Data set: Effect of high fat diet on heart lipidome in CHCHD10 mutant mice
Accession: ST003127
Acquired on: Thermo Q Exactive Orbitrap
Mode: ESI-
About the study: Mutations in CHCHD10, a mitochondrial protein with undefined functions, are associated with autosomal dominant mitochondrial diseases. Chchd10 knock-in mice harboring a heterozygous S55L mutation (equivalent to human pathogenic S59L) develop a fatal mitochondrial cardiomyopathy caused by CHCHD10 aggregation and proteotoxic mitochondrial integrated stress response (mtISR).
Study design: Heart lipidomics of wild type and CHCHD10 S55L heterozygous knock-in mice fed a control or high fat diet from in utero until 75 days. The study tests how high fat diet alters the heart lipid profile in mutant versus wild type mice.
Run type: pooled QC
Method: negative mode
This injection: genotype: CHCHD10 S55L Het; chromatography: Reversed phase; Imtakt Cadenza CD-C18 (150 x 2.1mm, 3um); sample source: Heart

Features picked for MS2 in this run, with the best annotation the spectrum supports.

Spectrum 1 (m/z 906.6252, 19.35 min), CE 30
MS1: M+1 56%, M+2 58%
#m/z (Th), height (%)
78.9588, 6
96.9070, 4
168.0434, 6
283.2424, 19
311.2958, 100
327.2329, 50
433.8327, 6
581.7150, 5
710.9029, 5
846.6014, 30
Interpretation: Fragments are those of a phosphatidylcholine. Mass fits PC 20:0_22:6, C50H88NO8P, as [M+HCOO]-. Double-bond positions are not determined.
Fragment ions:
  846.6014 = C49H85NO8P- (C2H4O2 lost)
  327.2329 = C22H31O2-
  311.2958 = C20H39O2-
  283.2424 = C21H31-
  168.0434 = C4H11NO4P-
  78.9588 = O3P-

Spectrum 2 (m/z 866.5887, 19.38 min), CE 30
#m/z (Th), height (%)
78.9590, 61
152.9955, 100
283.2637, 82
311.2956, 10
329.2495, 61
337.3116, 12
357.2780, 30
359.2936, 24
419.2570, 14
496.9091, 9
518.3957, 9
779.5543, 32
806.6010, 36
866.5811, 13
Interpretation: Composition C46H86NNaO10P-; not identified further. Another ion of the same compound would help confirm this.
Fragment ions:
  866.5811 = C46H86NNaO10P- (precursor)
  518.3957 = C26H58NNaO5P-
  359.2936 = C22H40NaO2-
  357.2780 = C22H38NaO2-
  337.3116 = C22H41O2-
  311.2956 = C20H39O2-
  283.2637 = C18H35O2-
  78.9590 = O3P-

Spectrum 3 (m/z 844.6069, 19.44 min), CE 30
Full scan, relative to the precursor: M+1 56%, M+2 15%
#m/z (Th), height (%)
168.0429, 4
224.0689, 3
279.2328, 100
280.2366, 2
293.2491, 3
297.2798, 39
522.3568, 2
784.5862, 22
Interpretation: Head-group and chain ions give phosphatidylcholine: PC 18:2_19:0, C45H86NO8P, [M+HCOO]-.
Fragment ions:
  784.5862 = C44H83NO8P- (C2H4O2 lost)
  297.2798 = C19H37O2-
  279.2328 = C18H31O2-
